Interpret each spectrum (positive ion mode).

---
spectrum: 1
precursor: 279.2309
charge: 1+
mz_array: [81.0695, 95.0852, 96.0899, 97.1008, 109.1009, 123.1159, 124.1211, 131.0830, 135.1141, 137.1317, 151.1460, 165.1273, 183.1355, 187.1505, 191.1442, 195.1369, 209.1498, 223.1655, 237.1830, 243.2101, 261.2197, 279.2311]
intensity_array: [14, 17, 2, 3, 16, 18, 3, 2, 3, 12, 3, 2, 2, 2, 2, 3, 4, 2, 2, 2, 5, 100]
ann: ["C6H9+", "C7H11+", null, "C7H13+", "C8H13+", "C9H15+", null, null, null, "C10H17+", null, "C11H17O+", null, null, null, "C12H19O2+ (C6H12 lost)", null, null, "C15H25O2+ (C3H6 lost)", "C18H27+ (2 H2O lost)", "C18H29O+ (H2O lost)", "C18H31O2+ (precursor)"]
Result: Ion formula C18H31O2+; adduct and structure open. Likely class: Fatty Acyls. Confidence 1.00. Eluted at 535 s.

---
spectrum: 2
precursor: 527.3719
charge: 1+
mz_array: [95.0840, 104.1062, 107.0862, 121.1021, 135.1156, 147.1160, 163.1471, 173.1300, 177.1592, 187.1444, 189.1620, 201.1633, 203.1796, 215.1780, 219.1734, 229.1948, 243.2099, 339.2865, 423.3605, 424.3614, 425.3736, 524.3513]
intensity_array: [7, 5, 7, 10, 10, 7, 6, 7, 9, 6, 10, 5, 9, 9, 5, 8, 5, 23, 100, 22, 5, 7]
ann: [null, null, null, null, "C10H15+", "C11H15+", "C12H19+", null, null, null, null, "C15H21+", "C15H23+", "C16H23+", "C15H23O+", "C17H25+", "C18H27+", "C21H39O3+", "C30H47O+", null, null, null]
Result: Ion formula C33H51O5+; adduct and structure open. Confidence 0.94. Eluted at 465 s.

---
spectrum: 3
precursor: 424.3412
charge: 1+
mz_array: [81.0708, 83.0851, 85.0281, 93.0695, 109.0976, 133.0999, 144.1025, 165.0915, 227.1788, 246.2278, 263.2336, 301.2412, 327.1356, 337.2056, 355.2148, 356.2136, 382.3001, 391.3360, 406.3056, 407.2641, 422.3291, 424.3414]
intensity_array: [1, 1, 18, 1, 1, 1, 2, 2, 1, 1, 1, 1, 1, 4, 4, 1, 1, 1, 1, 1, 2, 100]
ann: [null, "C6H11+", "C4H5O2+", "C7H9+", null, "C10H13+", null, null, "C17H23+", null, null, null, null, null, null, null, null, null, null, null, null, "C25H46NO4+ (precursor)"]
Result: Ion formula C25H46NO4+; adduct and structure open. Likely class: Fatty Acyls. Confidence 0.99. Eluted at 443 s.

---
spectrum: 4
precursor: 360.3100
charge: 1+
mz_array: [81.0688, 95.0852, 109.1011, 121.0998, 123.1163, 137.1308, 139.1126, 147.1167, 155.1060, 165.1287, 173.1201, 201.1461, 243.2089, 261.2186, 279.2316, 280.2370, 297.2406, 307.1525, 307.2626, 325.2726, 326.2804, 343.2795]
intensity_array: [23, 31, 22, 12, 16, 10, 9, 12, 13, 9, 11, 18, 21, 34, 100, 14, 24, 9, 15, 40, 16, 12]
ann: ["C6H9+", "C7H11+", "C8H13+", "C9H13+", "C9H15+", null, null, "C11H15+", "C9H15O2+", null, null, null, "C18H27+", null, "C18H31O2+ (C2H11NO2 lost)", null, "C18H33O3+ (C2H9NO lost)", null, "C20H35O2+ (2 H2O + NH3 lost)", "C20H37O3+ (H2O + NH3 lost)", null, null]
Result: Likely formula C20H38O4 ([M+NH4]+, ion C20H42NO4+). Likely class: Fatty Acyls. Confidence 0.92. Eluted at 455 s.

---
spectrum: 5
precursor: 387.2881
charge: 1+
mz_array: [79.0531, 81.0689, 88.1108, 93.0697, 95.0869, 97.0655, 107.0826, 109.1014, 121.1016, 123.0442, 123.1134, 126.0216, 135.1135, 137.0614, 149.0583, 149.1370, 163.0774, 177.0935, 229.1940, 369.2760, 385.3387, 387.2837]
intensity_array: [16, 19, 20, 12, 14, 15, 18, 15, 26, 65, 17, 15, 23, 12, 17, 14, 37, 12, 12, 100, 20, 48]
ann: ["C6H7+", "C6H9+", null, "C7H9+", null, null, null, "C8H13+", "C9H13+", "C7H7O2+", null, null, null, null, "C9H9O2+", null, null, null, "C17H25+", "C25H37O2+ (H2O lost)", null, "C25H39O3+ (precursor)"]
Result: Ion formula C25H39O3+; adduct and structure open. Confidence 0.99. Eluted at 481 s.

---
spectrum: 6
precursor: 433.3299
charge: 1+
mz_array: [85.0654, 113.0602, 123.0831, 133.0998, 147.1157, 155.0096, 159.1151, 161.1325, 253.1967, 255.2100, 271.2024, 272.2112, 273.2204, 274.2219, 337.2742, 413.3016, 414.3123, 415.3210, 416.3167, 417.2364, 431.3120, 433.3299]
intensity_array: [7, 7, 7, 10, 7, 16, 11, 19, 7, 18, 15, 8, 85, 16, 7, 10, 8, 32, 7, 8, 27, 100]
ann: ["C5H9O+", "C6H9O2+", null, "C10H13+", "C11H15+", null, null, "C12H17+", null, "C19H27+", null, null, "C19H29O+", null, null, null, null, "C27H43O3+ (H2O lost)", null, null, null, "C27H45O4+ (precursor)"]
Result: Ion formula C27H45O4+; adduct and structure open. Confidence 0.99. Eluted at 462 s.
Chance of each structure for C27H44O4 [M+H]+: CC1COC(C2(O)OC3CC4C5CCC6CC(O)CCC6(C)C5CCC4(C)C3C2C)C1 (14%) | CC1COC2(OC3CC4C5CCC6CC(O)CCC6(C)C5CCC4(C)C3C2C)C1CO (9%) | CC1C2C(CC3C4CCC5CC(O)CCC5(C)C4C(O)CC32C)OC12CCC(C)(C)O2 (6%) | CC1CCC2(OC1)OC1CC3C4CCC5CC(O)(O)CCC5(C)C4CCC3(C)C1C2C (5%) | not listed (66%)

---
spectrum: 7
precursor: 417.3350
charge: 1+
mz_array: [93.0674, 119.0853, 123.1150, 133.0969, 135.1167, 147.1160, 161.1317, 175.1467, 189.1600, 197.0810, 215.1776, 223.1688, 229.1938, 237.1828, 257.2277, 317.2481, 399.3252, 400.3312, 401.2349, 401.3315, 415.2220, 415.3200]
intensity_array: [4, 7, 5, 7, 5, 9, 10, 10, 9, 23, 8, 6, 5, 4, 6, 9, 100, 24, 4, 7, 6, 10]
ann: [null, "C9H11+", null, null, "C10H15+", "C11H15+", "C12H17+", "C13H19+", null, null, "C16H23+", "C14H23O2+", "C17H25+", "C15H25O2+", null, null, "C27H43O2+ (H2O lost)", null, null, null, null, null]
Result: Ion formula C27H45O3+; adduct and structure open. Likely class: Steroids and steroid derivatives. Confidence 1.00. Eluted at 463 s.
Chance of each structure for C27H44O3 [M+H]+: Secalciferol, C=C1CCC(O)CC1=CC=C1CCCC2(C)C1CCC2C(C)CCC(O)C(C)(C)O (10%) | 3-hydroxy-5-cholestenoic acid, CC(CCCC(C)C1CCC2C3CC=C4CC(O)CCC4(C)C3CCC12C)C(=O)O (9%) | Tacalcitol, C=C1C(=CC=C2CCCC3(C)C2CCC3C(C)CCC(O)C(C)C)CC(O)CC1O (6%) | not listed (75%)

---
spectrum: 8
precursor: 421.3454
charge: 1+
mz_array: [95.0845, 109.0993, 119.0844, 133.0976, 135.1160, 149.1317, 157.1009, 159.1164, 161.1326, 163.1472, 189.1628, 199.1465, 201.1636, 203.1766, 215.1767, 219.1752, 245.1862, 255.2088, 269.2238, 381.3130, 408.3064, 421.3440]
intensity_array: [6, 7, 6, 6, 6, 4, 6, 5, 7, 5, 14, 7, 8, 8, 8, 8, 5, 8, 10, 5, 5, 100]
ann: ["C7H11+", null, "C9H11+", null, "C10H15+", "C11H17+", "C12H13+", "C12H15+", "C12H17+", "C12H19+", "C14H21+", "C15H19+", "C15H21+", null, null, null, null, "C19H27+", null, "C27H41O+ (C3H4 lost)", null, "C30H45O+ (precursor)"]
Result: Ion formula C30H45O+; adduct and structure open. Confidence 0.99. Eluted at 510 s.

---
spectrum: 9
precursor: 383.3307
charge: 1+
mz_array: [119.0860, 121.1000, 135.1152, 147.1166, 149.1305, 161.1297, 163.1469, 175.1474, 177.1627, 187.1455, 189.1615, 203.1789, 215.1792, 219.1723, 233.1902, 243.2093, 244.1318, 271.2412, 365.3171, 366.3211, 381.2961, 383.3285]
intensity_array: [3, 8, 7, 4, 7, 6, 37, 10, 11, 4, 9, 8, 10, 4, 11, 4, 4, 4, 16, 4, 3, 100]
ann: ["C9H11+", "C9H13+", null, "C11H15+", null, null, "C12H19+", "C13H19+", "C13H21+", null, null, "C15H23+", "C16H23+", null, "C16H25O+", "C18H27+", null, "C20H31+", "C27H41+ (H2O lost)", null, null, "C27H43O+ (precursor)"]
Result: Ion formula C27H43O+; adduct and structure open. Confidence 1.00. Eluted at 493 s.

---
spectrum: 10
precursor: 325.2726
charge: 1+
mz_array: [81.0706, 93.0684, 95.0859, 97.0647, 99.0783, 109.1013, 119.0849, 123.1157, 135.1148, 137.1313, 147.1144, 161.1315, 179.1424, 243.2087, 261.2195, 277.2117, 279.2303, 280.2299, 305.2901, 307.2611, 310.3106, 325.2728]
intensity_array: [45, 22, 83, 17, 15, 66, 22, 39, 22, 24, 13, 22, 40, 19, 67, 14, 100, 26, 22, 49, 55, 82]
ann: [null, null, "C7H11+", "C6H9O+", null, "C8H13+", "C9H11+", "C9H15+", null, "C10H17+", null, "C12H17+", "C12H19O+", "C18H27+ (C2H10O3 lost)", "C18H29O+ (C2H8O2 lost)", null, "C18H31O2+ (C2H6O lost)", null, null, "C20H35O2+ (H2O lost)", null, "C20H37O3+ (precursor)"]
Result: Ion formula C20H37O3+; adduct and structure open. Likely class: Fatty Acyls. Confidence 0.99. May be an in-source fragment of scan 4. Eluted at 453 s.

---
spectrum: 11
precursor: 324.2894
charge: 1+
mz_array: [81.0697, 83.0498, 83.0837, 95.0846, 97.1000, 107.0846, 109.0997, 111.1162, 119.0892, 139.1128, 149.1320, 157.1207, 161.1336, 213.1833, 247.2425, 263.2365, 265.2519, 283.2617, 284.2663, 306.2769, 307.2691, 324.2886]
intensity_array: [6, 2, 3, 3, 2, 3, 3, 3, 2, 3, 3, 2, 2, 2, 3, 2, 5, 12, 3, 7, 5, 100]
ann: ["C6H9+", "C5H7O+", null, "C7H11+", "C7H13+", "C8H11+", null, "C8H15+", null, null, "C11H17+", "C9H17O2+", null, "C13H25O2+", null, "C18H31O+ (C2H7NO lost)", "C18H33O+ (C2H5NO lost)", "C18H35O2+ (C2H3N lost)", null, "C20H36NO+ (H2O lost)", null, "C20H38NO2+ (precursor)"]
Result: Ion formula C20H38NO2+; adduct and structure open. Confidence 1.00. Eluted at 489 s.

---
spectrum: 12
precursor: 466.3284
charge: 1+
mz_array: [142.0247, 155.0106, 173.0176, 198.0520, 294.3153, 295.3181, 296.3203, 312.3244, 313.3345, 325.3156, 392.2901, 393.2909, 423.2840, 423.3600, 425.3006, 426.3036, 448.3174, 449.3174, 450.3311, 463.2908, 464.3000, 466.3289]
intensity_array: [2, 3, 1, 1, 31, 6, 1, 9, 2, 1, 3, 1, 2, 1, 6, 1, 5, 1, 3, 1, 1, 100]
ann: [null, "C3H8O5P+", null, "C5H13NO5P+", "C20H40N+", null, null, "C20H42NO+", null, null, "C20H43NO4P+ (C3H6O2 lost)", null, "C21H44O6P+ (C2H5N lost)", null, "C21H46O6P+ (C2H3N lost)", null, "C23H47NO5P+ (H2O lost)", null, null, null, null, "C23H49NO6P+ (precursor)"]
Result: Likely formula C23H48NO6P ([M+H]+, ion C23H49NO6P+). Likely class: Glycerophospholipids. Confidence 0.95. Eluted at 499 s.
Chance of each structure for C23H48NO6P [M+H]+: CCCCCCCCC=CCCCCCCCCNCCOP(=O)(O)OCC(O)CO (in silico) (9%) | not listed (91%)

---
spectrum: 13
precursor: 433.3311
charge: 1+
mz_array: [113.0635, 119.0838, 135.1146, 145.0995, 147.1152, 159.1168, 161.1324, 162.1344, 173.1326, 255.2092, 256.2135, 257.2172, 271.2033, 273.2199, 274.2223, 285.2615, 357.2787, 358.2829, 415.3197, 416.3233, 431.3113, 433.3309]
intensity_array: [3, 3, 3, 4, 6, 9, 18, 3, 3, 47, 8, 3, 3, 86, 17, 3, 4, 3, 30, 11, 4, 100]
ann: [null, null, null, null, null, "C12H15+", "C12H17+", null, null, "C19H27+", null, null, null, "C19H29O+", null, null, "C24H37O2+ (C3H8O2 lost)", null, "C27H43O3+ (H2O lost)", null, null, "C27H45O4+ (precursor)"]
Result: Likely formula C27H44O4 ([M+H]+, ion C27H45O4+). Confidence 0.97. Eluted at 486 s.

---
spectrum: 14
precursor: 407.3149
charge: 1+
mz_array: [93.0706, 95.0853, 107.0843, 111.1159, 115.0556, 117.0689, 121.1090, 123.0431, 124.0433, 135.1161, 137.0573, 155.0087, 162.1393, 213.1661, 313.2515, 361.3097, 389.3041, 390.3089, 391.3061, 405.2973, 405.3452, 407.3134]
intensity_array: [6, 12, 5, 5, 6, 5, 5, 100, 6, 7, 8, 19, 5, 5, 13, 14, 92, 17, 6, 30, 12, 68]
ann: [null, "C7H11+", "C8H11+", "C8H15+", null, "C9H9+", null, "C7H7O2+", null, "C10H15+", null, null, null, null, "C22H33O+ (C3H10O3 lost)", "C24H41O2+ (CH2O2 lost)", "C25H41O3+ (H2O lost)", null, null, null, null, "C25H43O4+ (precursor)"]
Result: Likely formula C25H42O4 ([M+H]+, ion C25H43O4+). Confidence 0.93. Eluted at 540 s.
Chance of each structure for C25H42O4 [M+H]+: O=C(O)CCCCCCCCCCCCCCCCCCc1cc(O)cc(O)c1 (in silico) (10%) | not listed (90%)

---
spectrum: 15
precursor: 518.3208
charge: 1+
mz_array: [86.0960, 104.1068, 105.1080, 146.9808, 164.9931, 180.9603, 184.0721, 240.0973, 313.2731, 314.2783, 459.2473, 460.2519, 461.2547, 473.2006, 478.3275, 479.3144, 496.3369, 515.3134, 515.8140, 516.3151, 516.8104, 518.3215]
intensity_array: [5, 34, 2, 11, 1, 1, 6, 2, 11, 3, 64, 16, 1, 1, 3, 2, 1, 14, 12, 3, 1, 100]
ann: ["C5H12N+", "C5H14NO+", null, "C2H5NaO4P+", null, null, null, null, "C19H37O3+", null, "C21H41NaO7P+ (C3H9N lost)", null, null, null, null, null, null, null, null, null, null, "C24H50NNaO7P+ (precursor)"]
Result: Level 3: C24H50NO7P | [M+Na]+ | LPC 16:0 or isomer. Belongs to lysophosphatidylcholine. Eluted at 434 s.

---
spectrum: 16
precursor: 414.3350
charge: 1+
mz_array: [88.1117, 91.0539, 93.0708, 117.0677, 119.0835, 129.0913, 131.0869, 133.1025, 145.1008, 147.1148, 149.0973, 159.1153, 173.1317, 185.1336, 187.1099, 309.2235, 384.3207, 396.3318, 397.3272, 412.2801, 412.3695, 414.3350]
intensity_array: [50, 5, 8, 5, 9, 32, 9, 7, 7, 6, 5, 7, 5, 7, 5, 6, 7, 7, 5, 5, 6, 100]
ann: ["C5H14N+", "C7H7+", null, null, null, "C7H13O2+", null, null, "C11H13+", null, null, "C12H15+", "C13H17+", null, null, null, null, null, null, null, null, "C27H44NO2+ (precursor)"]
Result: Ion formula C27H44NO2+; adduct and structure open. Confidence 0.97. Eluted at 497 s.
Chance of each structure for C27H43NO2 [M+H]+: Rubijervine, CC1CCC2C(C)C3C(CC4C5CC=C6CC(O)CCC6(C)C5CC(O)C43C)N2C1 (30%) | Solasodine, CC1CCC2(NC1)OC1CC3C4CC=C5CC(O)CCC5(C)C4CCC3(C)C1C2C (10%) | CC1CCC2(NC1)OC1CC3C4CC=C5CC(O)CCC5(C)C4CCC3C1(C)C2C (8%) | not listed (52%)

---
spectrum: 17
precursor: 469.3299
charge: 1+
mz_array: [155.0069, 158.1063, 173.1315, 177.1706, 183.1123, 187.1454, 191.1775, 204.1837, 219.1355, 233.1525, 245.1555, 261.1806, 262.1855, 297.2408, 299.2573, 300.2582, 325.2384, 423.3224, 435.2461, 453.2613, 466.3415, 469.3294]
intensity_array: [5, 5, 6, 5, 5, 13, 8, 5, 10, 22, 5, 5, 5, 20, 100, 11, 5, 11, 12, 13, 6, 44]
ann: [null, null, "C13H17+", null, null, null, null, null, null, "C15H21O2+", null, null, null, "C18H33O3+", "C18H35O3+", null, null, "C29H43O2+ (CH2O2 lost)", null, null, null, "C30H45O4+ (precursor)"]
Result: Ion formula C30H45O4+; adduct and structure open. Confidence 0.97. Eluted at 412 s.

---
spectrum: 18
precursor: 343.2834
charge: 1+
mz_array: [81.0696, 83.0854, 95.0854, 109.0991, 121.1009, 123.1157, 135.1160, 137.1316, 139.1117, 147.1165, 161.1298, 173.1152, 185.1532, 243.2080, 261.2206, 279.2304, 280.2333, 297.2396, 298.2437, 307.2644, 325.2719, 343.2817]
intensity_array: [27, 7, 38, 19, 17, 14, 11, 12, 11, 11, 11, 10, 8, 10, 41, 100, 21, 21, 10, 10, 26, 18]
ann: ["C6H9+", "C6H11+", "C7H11+", null, "C9H13+", "C9H15+", "C10H15+", "C10H17+", "C9H15O+", "C11H15+", null, null, "C11H21O2+", null, "C18H29O+ (C2H10O3 lost)", "C18H31O2+ (C2H8O2 lost)", null, null, null, null, "C20H37O3+ (H2O lost)", "C20H39O4+ (precursor)"]
Result: Ion formula C20H39O4+; adduct and structure open. Likely class: Fatty Acyls. Confidence 1.00. Eluted at 452 s.

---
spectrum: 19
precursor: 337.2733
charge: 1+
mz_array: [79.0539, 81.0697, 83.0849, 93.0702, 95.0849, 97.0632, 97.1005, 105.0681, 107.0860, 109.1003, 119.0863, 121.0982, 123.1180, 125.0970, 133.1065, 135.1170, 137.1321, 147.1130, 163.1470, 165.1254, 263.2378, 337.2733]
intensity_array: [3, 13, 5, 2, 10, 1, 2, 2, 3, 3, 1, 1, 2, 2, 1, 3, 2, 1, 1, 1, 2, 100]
ann: ["C6H7+", "C6H9+", "C6H11+", "C7H9+", "C7H11+", null, "C7H13+", null, "C8H11+", "C8H13+", null, null, null, null, null, "C10H15+", "C10H17+", null, "C12H19+", null, null, "C21H37O3+ (precursor)"]
Result: Ion formula C21H37O3+; adduct and structure open. Confidence 1.00. Eluted at 522 s.
Chance of each structure: Pregnanetriol, CC(O)C1(O)CCC2C3CCC4CC(O)CCC4(C)C3CCC21C as [M+H]+ (34%) | oxiran-2-ylmethyl (9Z,12Z)-octadeca-9,12-dienoate, CCCCCC=CCC=CCCCCCCCC(=O)OCC1CO1 as [M+H]+ (13%) | Rioprostil, CCCCC(C)(O)CC=CC1C(O)CC(=O)C1CCCCCCCO as [M+H-H2O]+ (3%) | not listed (50%)

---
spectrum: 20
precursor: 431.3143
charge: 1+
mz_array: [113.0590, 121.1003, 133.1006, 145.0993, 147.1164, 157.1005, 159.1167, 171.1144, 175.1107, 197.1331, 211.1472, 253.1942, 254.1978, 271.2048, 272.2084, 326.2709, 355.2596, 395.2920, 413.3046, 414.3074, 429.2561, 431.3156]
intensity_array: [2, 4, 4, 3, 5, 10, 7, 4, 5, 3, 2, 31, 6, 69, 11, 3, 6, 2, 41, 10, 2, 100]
ann: [null, "C9H13+", "C10H13+", null, "C11H15+", "C12H13+", "C12H15+", null, "C12H15O+", null, null, "C19H25+", null, "C19H27O+", null, null, null, null, "C27H41O3+ (H2O lost)", null, null, "C27H43O4+ (precursor)"]
Result: Ion formula C27H43O4+; adduct and structure open. Likely class: Steroids and steroid derivatives. Confidence 1.00. Eluted at 444 s.

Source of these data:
Source: Mus musculus
Instrument: maXis
Sample metadata: material: feces; treatment: saline, Streptococcus
Title: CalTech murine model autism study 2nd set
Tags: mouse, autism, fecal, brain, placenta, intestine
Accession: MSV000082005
